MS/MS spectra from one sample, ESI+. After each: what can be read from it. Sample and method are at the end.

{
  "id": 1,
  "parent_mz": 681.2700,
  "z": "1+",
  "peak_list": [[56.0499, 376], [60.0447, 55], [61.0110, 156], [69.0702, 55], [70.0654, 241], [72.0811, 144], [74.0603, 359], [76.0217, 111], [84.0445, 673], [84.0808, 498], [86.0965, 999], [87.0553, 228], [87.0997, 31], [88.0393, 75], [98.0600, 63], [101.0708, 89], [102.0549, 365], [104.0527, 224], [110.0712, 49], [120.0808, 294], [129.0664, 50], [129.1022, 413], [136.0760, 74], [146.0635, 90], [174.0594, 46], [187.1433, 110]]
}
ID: Precursor ion composition C25H49N2O17S+; no structure assigned. RT = 2.4 min.
Annotated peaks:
  187.1433 C9H19N2O2+
  146.0635 C6H12NOS+
  136.0760 C8H10NO+
  129.1022 C6H13N2O+
  129.0664 C5H9N2O2+
  120.0808 C8H10N+
  104.0527 C4H10NS+
  102.0549 C4H8NO2+
  101.0708 C4H9N2O+
  98.0600 C5H8NO+
  88.0393 C3H6NO2+
  87.0553 C3H7N2O+
  86.0965 C5H12N+
  84.0808 C5H10N+
  84.0445 C4H6NO+
  76.0217 C2H6NS+
  74.0603 C3H8NO+
  72.0811 C4H10N+
  70.0654 C4H8N+
  69.0702 C5H9+
  61.0110 C2H5S+
  60.0447 C2H6NO+
  56.0499 C3H6N+

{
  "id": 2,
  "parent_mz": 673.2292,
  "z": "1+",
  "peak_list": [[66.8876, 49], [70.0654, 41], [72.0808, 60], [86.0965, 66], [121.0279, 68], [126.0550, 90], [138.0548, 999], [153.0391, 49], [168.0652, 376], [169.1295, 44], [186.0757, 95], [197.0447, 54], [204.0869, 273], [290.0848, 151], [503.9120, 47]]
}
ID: The ion is C25H41N2O19+. Likely class: Organooxygen compounds. RT = 2.7 min.
Annotated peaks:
  204.0869 C8H14NO5+
  197.0447 C9H9O5+
  186.0757 C8H12NO4+
  168.0652 C8H10NO3+
  153.0391 C4H9O6+
  138.0548 C7H8NO2+
  126.0550 C6H8NO2+
  121.0279 C7H5O2+
  86.0965 C5H12N+
  72.0808 C4H10N+
  70.0654 C4H8N+
Candidates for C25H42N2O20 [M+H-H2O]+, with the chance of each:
  beta-Neup5Gc-(2->6)-Galp-(1->4)-GlcpNAc, CC(=O)NC1C(O)OC(CO)C(OC2OC(COC3(C(=O)O)CC(O)C(NC(=O)CO)C(C(O)C(O)CO)O3)C(O)C(O)C2O)C1O: 9%
  alpha-Neup5Gc-(2->3)-Galp-(1->4)-GlcNAcp, CC(=O)NC1C(O)OC(CO)C(OC2OC(CO)C(O)C(OC3(C(=O)O)CC(O)C(NC(=O)CO)C(C(O)C(O)CO)O3)C2O)C1O: 4%
  none of these: 87%

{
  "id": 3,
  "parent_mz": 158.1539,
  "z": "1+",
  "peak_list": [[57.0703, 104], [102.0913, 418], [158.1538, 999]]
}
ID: Ion C9H20NO+, likely [M+H]+ of C9H19NO; structure open. RT = 2.8 min.
Annotated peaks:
  158.1538 precursor
  102.0913 C5H12NO+ loss of C4H8
  57.0703 C4H9+

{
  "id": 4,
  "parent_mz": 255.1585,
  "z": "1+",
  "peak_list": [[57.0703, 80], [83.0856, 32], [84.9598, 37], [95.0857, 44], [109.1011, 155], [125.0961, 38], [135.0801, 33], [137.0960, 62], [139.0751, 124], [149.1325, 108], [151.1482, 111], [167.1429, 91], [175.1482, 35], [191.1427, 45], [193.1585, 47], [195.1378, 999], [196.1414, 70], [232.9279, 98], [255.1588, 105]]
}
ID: Ion C14H23O4+, likely [M+H]+ of C14H22O4; structure open. RT = 2.8 min.
Annotated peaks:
  255.1588 precursor
  195.1378 C12H19O2+ loss of C2H4O2
  193.1585 C13H21O+ loss of CH2O3
  191.1427 C13H19O+ loss of CH2O2 + H2O
  167.1429 C11H19O+ loss of C3H4O3
  151.1482 C11H19+
  149.1325 C11H17+
  139.0751 C8H11O2+
  137.0960 C9H13O+
  109.1011 C8H13+
  95.0857 C7H11+
  57.0703 C4H9+

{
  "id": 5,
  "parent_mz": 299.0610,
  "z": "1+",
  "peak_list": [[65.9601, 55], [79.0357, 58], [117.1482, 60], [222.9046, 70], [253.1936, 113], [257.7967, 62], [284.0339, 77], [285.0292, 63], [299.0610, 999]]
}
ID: Unassigned. RT = 3.4 min

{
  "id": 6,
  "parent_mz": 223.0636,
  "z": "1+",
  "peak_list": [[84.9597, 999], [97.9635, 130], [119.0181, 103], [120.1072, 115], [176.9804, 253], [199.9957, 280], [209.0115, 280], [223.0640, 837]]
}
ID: Unassigned. RT = 3.4 min

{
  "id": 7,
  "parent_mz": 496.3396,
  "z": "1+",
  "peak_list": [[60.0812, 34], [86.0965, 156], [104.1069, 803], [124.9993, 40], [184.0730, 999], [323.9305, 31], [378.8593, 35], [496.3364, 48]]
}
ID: Lipid: LPC 16:0 (C24H50NO7P, [M+H]+). Branching and the place of the chain on the backbone are not determined. RT = 3.6 min.
Annotated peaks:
  496.3364 precursor
  184.0730 C5H15NO4P+
  104.1069 C5H14NO+
  86.0965 C5H12N+

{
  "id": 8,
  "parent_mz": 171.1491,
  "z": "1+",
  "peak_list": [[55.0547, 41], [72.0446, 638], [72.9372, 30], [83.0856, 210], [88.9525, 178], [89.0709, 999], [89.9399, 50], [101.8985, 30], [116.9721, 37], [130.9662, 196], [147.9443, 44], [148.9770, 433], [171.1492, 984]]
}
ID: Ion C9H19N2O+, likely [M+H]+ of C9H18N2O; structure open. RT = 3.6 min.
Annotated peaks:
  171.1492 precursor
  89.0709 C3H9N2O+ loss of C6H10
  83.0856 C6H11+ loss of C3H8N2O
  72.0446 C3H6NO+ loss of C6H13N
  55.0547 C4H7+
Candidates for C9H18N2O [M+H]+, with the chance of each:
  3-Cyclohexyl-1,1-dimethylurea, CN(C)C(=O)NC1CCCCC1: 34%
  none of these: 66%

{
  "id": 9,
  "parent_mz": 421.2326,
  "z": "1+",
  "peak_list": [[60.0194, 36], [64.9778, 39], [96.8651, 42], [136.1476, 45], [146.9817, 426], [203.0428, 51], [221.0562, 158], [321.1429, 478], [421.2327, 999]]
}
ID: Ion C18H39NaO7P+, likely [M+Na]+ of C18H39O7P; structure open. RT = 4.0 min.
Annotated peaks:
  421.2327 precursor
  321.1429 C12H27NaO6P+
  146.9817 C2H5NaO4P+

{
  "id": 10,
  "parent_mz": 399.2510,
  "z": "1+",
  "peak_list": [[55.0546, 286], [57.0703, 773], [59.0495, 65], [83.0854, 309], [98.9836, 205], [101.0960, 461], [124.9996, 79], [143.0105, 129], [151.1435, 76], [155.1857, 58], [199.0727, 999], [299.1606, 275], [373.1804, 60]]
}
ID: [M+H]+ of C18H39O7P: Tri(butoxyethyl)phosphate, CCCCOCCOP(=O)(OCCOCCCC)OCCOCCCC, or an isomer much like it. Likely class: Organic phosphoric acids and derivatives. RT = 4.0 min.
Annotated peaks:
  299.1606 C12H28O6P+
  199.0727 C6H16O5P+
  143.0105 C2H8O5P+
  124.9996 C2H6O4P+
  101.0960 C6H13O+
  98.9836 H4O4P+
  83.0854 C6H11+
  59.0495 C3H7O+
  57.0703 C4H9+
  55.0546 C4H7+
Candidates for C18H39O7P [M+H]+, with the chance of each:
  Tri(butoxyethyl)phosphate, CCCCOCCOP(=O)(OCCOCCCC)OCCOCCCC: 48%
  none of these: 52%

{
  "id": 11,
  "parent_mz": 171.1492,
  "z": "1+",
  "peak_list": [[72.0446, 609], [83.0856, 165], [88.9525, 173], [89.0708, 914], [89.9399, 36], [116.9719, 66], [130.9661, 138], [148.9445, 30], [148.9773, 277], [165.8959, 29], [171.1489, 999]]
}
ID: Ion C9H19N2O+, likely [M+H]+ of C9H18N2O; structure open. RT = 4.1 min.
Annotated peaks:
  171.1489 precursor
  89.0708 C3H9N2O+ loss of C6H10
  83.0856 C6H11+ loss of C3H8N2O
  72.0446 C3H6NO+ loss of C6H13N
Candidates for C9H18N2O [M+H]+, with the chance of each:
  3-Cyclohexyl-1,1-dimethylurea, CN(C)C(=O)NC1CCCCC1: 37%
  none of these: 63%

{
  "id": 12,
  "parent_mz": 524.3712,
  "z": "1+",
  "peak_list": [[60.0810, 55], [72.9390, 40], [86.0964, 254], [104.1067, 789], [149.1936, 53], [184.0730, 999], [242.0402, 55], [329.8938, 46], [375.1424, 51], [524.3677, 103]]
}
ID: Fragments are those of a lysophosphatidylcholine. Mass fits LPC 18:0, C26H54NO7P, as [M+H]+. Branching and the place of the chain on the backbone are not determined. RT = 4.2 min.
Annotated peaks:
  524.3677 precursor
  184.0730 C5H15NO4P+
  104.1067 C5H14NO+
  86.0964 C5H12N+
  60.0810 C3H10N+

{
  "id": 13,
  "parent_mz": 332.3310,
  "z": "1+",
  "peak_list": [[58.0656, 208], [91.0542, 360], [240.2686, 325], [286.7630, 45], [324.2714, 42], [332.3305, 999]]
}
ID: [M]+ of C23H42N: Benzyl-dimethyl-tetradecylammonium, CCCCCCCCCCCCCC[N+](C)(C)Cc1ccccc1, or an isomer much like it. RT = 4.4 min.
Annotated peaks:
  332.3305 precursor
  240.2686 C16H34N+ loss of C7H8
  91.0542 C7H7+
  58.0656 C3H8N+
Candidates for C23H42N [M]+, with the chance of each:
  Benzyl-dimethyl-tetradecylammonium, CCCCCCCCCCCCCC[N+](C)(C)Cc1ccccc1: 48%
  none of these: 52%

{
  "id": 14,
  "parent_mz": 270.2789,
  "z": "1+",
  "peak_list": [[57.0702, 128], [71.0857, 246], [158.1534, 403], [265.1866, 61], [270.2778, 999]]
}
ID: Ion C17H36NO+, likely [M+H]+ of C17H35NO; structure open. RT = 5.4 min.
Annotated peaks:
  270.2778 precursor
  158.1534 C9H20NO+
  71.0857 C5H11+
  57.0702 C4H9+
Candidates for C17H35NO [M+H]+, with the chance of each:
  N,N-bis(2-ethylhexyl)formamide, CCCCC(CC)CN(C=O)CC(CC)CCCC: 15%
  N,N-dioctylformamide, CCCCCCCCN(C=O)CCCCCCCC: 6%
  N-octylnonanamide, CCCCCCCCNC(=O)CCCCCCCC: 4%
  none of these: 75%

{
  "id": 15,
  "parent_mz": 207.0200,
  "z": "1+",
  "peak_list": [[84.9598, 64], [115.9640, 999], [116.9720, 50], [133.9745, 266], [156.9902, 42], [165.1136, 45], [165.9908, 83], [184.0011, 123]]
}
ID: No confident match or formula. RT = 6.7 min

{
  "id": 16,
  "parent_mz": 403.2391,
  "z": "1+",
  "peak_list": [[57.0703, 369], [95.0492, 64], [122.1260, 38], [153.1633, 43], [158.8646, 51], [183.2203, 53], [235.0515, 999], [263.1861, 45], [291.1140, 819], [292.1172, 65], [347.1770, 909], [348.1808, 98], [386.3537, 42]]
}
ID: Ion C24H36O3P+, likely [M+H]+ of C24H35O3P; structure open. RT = 10.7 min.
Annotated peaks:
  347.1770 C20H28O3P+ loss of C4H8
  291.1140 C16H20O3P+
  235.0515 C12H12O3P+
  153.1633 C11H21+
  57.0703 C4H9+
Candidates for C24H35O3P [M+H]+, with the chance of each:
  CC(C)(C)c1ccc(OP(O)Oc2ccc(C(C)(C)C)cc2C(C)(C)C)cc1: 12%
  CC(C)(C)c1ccc(OP(O)Oc2ccccc2C(C)(C)C)c(C(C)(C)C)c1: 9%
  CCCCOP(Oc1ccc(C(C)(C)C)cc1)Oc1ccc(C(C)(C)C)cc1 (in silico): 4%
  none of these: 75%

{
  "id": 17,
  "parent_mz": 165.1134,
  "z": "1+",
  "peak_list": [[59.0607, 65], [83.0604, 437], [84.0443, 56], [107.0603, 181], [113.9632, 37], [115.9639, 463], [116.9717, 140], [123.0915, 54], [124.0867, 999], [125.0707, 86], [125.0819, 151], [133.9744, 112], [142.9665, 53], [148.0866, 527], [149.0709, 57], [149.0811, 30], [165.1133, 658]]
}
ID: The ion is C8H13N4+. RT = 11.2 min.
Annotated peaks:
  165.1133 precursor
  148.0866 C8H10N3+ loss of NH3
  125.0819 C5H9N4+ loss of C3H4
  124.0867 C6H10N3+ loss of C2H3N
  123.0915 C7H11N2+ loss of CH2N2
  107.0603 C6H7N2+ loss of C2H6N2
  83.0604 C4H7N2+ loss of C4H6N2
  59.0607 C2H7N2+

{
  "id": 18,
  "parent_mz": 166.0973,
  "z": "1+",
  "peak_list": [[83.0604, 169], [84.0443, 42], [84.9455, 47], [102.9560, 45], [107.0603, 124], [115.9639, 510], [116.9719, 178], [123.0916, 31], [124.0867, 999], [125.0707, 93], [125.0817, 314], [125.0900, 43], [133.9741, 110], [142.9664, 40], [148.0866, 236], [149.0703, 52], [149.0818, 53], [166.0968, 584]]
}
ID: Ion C8H12N3O+, likely [M+H]+ of C8H11N3O; structure open. RT = 11.6 min.
Annotated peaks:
  166.0968 precursor
  149.0703 C8H9N2O+ loss of NH3
  148.0866 C8H10N3+ loss of H2O
  125.0707 C6H9N2O+ loss of C2H3N
  124.0867 C6H10N3+ loss of C2H2O
  107.0603 C6H7N2+ loss of C2H5NO
  84.0443 C4H6NO+ loss of C4H6N2
  83.0604 C4H7N2+ loss of C4H5NO

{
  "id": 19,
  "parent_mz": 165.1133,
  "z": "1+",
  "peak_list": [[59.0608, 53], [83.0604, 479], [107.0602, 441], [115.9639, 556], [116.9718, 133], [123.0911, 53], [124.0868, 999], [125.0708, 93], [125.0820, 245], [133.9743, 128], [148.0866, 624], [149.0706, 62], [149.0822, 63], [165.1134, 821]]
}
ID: The ion is C8H13N4+. RT = 11.7 min.
Annotated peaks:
  165.1134 precursor
  149.0822 C7H9N4+ loss of CH4
  148.0866 C8H10N3+ loss of NH3
  125.0820 C5H9N4+ loss of C3H4
  124.0868 C6H10N3+ loss of C2H3N
  123.0911 C7H11N2+ loss of CH2N2
  107.0602 C6H7N2+ loss of C2H6N2
  83.0604 C4H7N2+ loss of C4H6N2
  59.0608 C2H7N2+

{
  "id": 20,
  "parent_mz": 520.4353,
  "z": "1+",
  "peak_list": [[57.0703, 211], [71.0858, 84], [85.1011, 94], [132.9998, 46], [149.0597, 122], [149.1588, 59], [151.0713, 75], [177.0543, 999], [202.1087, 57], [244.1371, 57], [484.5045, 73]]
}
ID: Ion C32H58NO4+, likely [M+NH4]+ of C32H54O4; structure open. RT = 12.2 min.
Annotated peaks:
  177.0543 C10H9O3+
  149.0597 C9H9O2+
  85.1011 C6H13+
  71.0858 C5H11+
  57.0703 C4H9+

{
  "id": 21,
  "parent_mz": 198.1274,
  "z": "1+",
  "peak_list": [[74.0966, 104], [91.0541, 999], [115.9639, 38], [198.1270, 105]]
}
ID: The ion is C14H16N+. RT = 12.4 min.
Annotated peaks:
  198.1270 precursor
  91.0541 C7H7+

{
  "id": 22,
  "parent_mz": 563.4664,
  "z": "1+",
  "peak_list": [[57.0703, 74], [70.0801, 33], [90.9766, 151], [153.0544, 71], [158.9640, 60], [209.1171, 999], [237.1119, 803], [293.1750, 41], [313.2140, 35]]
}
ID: Ion C35H63O5+, likely [M+H]+ of C35H62O5; structure open. RT = 12.6 min.
Annotated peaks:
  293.1750 C17H25O4+
  237.1119 C13H17O4+
  209.1171 C12H17O3+
  153.0544 C8H9O3+
  57.0703 C4H9+

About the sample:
Mass spectrometer: Q Exactive
Sample metadata: run type: blank
Project: ABX 3D Mouse Plates 22-28
